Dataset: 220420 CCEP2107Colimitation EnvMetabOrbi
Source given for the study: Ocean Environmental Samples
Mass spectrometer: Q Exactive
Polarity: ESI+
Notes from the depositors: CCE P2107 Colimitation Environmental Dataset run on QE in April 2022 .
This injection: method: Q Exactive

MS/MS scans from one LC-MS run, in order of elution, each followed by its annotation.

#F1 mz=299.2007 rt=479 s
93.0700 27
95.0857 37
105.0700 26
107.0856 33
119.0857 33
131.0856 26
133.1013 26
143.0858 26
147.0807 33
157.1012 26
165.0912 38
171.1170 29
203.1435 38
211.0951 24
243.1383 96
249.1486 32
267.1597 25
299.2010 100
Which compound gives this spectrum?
The ion is C20H27O2+. Estimated probability 1.00.
Peaks: 93.0700 C7H9+ | 95.0857 C7H11+ | 105.0700 C8H9+ | 107.0856 C8H11+ | 119.0857 C9H11+ | 131.0856 C10H11+ | 133.1013 C10H13+ | 143.0858 C11H11+ | 147.0807 C10H11O+ | 157.1012 C12H13+ | 165.0912 C10H13O2+ | 171.1170 C13H15+ | 203.1435 C14H19O+ | 243.1383 C16H19O2+ | 299.2010 precursor

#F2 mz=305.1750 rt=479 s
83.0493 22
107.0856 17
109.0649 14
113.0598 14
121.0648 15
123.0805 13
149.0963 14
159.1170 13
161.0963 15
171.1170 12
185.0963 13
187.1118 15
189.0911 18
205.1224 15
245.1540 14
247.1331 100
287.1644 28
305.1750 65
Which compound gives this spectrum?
The ion is C18H25O4+. Estimated probability 1.00.
Peaks: 83.0493 C5H7O+ | 107.0856 C8H11+ | 109.0649 C7H9O+ | 113.0598 C6H9O2+ | 121.0648 C8H9O+ | 123.0805 C8H11O+ | 149.0963 C10H13O+ | 159.1170 C12H15+ | 161.0963 C11H13O+ | 171.1170 C13H15+ | 185.0963 C13H13O+ | 187.1118 C13H15O+ | 189.0911 C12H13O2+ | 205.1224 C13H17O2+ | 245.1540 C16H21O2+ | 247.1331 C15H19O3+ | 287.1644 C18H23O3+ | 305.1750 precursor

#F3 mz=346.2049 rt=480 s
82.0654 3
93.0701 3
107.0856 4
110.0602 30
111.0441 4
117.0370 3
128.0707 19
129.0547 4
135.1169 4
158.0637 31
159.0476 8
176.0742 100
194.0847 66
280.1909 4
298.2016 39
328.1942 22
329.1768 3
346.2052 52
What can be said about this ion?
Ion formula probably C17H32NO4S+. Estimated probability 0.87.
Peaks: 110.0602 C6H8NO+ | 128.0707 C6H10NO2+ | 135.1169 C10H15+ | 158.0637 C7H12NOS+ | 159.0476 C7H11O2S+ | 176.0742 C7H14NO2S+ | 194.0847 C7H16NO3S+ | 298.2016 C16H28NO4+ | 328.1942 C17H30NO3S+ | 346.2052 precursor

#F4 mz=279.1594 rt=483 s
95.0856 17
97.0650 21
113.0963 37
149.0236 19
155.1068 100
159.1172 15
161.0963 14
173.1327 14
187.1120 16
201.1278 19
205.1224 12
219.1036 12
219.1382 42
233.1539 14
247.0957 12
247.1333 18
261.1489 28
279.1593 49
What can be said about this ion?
The ion is C16H23O4+. Estimated probability 1.00.
Peaks: 95.0856 C7H11+ | 97.0650 C6H9O+ | 113.0963 C7H13O+ | 149.0236 C8H5O3+ | 155.1068 C9H15O2+ | 159.1172 C12H15+ | 161.0963 C11H13O+ | 173.1327 C13H17+ | 187.1120 C13H15O+ | 201.1278 C14H17O+ | 205.1224 C13H17O2+ | 219.1382 C14H19O2+ | 233.1539 C15H21O2+ | 247.1333 C15H19O3+ | 261.1489 C16H21O3+ | 279.1593 precursor

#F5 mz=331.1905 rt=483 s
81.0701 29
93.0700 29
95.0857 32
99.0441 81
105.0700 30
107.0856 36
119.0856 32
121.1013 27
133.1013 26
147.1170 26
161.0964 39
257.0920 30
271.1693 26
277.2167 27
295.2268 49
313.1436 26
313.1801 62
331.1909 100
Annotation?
The ion is C20H27O4+. Estimated probability 1.00.
Peaks: 81.0701 C6H9+ | 93.0700 C7H9+ | 95.0857 C7H11+ | 99.0441 C5H7O2+ | 105.0700 C8H9+ | 107.0856 C8H11+ | 119.0856 C9H11+ | 121.1013 C9H13+ | 133.1013 C10H13+ | 147.1170 C11H15+ | 161.0964 C11H13O+ | 271.1693 C18H23O2+ | 313.1801 C20H25O3+ | 331.1909 precursor

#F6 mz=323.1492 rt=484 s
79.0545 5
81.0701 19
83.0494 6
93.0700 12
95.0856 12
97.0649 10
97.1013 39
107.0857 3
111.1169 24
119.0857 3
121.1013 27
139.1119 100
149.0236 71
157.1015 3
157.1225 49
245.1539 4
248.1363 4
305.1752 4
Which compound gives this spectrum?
Ion C17H23O6+, likely [M+H]+ of C17H22O6; structure open. Estimated probability 0.98.
Peaks: 79.0545 C6H7+ | 81.0701 C6H9+ | 83.0494 C5H7O+ | 93.0700 C7H9+ | 95.0856 C7H11+ | 97.0649 C6H9O+ | 97.1013 C7H13+ | 111.1169 C8H15+ | 121.1013 C9H13+ | 139.1119 C9H15O+ | 149.0236 C8H5O3+ | 157.1225 C9H17O2+

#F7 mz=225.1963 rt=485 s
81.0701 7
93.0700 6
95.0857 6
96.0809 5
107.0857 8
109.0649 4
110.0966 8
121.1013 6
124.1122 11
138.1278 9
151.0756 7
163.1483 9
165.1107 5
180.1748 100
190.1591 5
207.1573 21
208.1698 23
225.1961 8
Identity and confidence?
The ion is C13H25N2O+. Estimated probability 0.98.
Peaks: 81.0701 C6H9+ | 93.0700 C7H9+ | 95.0857 C7H11+ | 96.0809 C6H10N+ | 107.0857 C8H11+ | 110.0966 C7H12N+ | 121.1013 C9H13+ | 124.1122 C8H14N+ | 138.1278 C9H16N+ | 163.1483 C12H19+ | 180.1748 C12H22N+ | 190.1591 C13H20N+ | 208.1698 C13H22NO+ | 225.1961 precursor

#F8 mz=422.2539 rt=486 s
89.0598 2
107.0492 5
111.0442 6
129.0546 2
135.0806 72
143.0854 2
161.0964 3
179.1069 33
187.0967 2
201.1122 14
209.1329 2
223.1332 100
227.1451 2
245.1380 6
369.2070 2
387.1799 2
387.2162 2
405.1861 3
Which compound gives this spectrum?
The ion is C23H36NO6+. Estimated probability 1.00.
Peaks: 107.0492 C7H7O+ | 111.0442 C6H7O2+ | 135.0806 C9H11O+ | 179.1069 C11H15O2+ | 201.1122 C10H17O4+ | 223.1332 C13H19O3+ | 245.1380 C12H21O5+

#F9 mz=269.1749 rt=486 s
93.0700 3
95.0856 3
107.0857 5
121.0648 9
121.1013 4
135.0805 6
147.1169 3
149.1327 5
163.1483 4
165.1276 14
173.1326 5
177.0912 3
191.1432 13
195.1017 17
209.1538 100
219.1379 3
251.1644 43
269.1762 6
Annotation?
Ion C15H25O4+, likely [M+H]+ of C15H24O4; structure open. Estimated probability 0.93.
Peaks: 107.0857 C8H11+ | 121.0648 C8H9O+ | 135.0805 C9H11O+ | 149.1327 C11H17+ | 163.1483 C12H19+ | 165.1276 C11H17O+ | 173.1326 C13H17+ | 191.1432 C13H19O+ | 195.1017 C11H15O3+ | 209.1538 C13H21O2+ | 251.1644 C15H23O3+ | 269.1762 precursor

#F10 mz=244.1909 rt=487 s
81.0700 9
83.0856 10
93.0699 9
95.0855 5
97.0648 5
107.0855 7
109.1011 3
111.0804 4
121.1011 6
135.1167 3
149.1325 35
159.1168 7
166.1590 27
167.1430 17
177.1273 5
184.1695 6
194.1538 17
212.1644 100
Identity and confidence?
The ion is C13H26NO3+. Estimated probability 1.00.
Peaks: 81.0700 C6H9+ | 83.0856 C6H11+ | 93.0699 C7H9+ | 95.0855 C7H11+ | 97.0648 C6H9O+ | 107.0855 C8H11+ | 111.0804 C7H11O+ | 121.1011 C9H13+ | 149.1325 C11H17+ | 159.1168 C12H15+ | 166.1590 C11H20N+ | 167.1430 C11H19O+ | 177.1273 C12H17O+ | 184.1695 C11H22NO+ | 194.1538 C12H20NO+ | 212.1644 C12H22NO2+

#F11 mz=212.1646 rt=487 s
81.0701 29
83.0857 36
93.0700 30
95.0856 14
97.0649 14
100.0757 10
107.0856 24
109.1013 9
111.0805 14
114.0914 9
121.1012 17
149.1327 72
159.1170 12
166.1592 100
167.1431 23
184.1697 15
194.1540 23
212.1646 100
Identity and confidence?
The ion is C12H22NO2+. Estimated probability 1.00.
Peaks: 81.0701 C6H9+ | 83.0857 C6H11+ | 93.0700 C7H9+ | 95.0856 C7H11+ | 97.0649 C6H9O+ | 100.0757 C5H10NO+ | 107.0856 C8H11+ | 109.1013 C8H13+ | 111.0805 C7H11O+ | 114.0914 C6H12NO+ | 121.1012 C9H13+ | 149.1327 C11H17+ | 159.1170 C12H15+ | 166.1592 C11H20N+ | 167.1431 C11H19O+ | 184.1697 C11H22NO+ | 194.1540 C12H20NO+ | 212.1646 precursor

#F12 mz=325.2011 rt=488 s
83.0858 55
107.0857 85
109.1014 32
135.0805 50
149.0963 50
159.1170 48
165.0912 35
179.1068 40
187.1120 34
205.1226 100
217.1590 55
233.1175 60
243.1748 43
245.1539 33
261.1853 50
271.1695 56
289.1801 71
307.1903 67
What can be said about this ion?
The ion is C18H29O5+. Estimated probability 1.00.
Peaks: 83.0858 C6H11+ | 107.0857 C8H11+ | 109.1014 C8H13+ | 135.0805 C9H11O+ | 149.0963 C10H13O+ | 159.1170 C12H15+ | 165.0912 C10H13O2+ | 179.1068 C11H15O2+ | 205.1226 C13H17O2+ | 217.1590 C15H21O+ | 243.1748 C17H23O+ | 245.1539 C16H21O2+ | 261.1853 C17H25O2+ | 271.1695 C18H23O2+ | 289.1801 C18H25O3+ | 307.1903 C18H27O4+
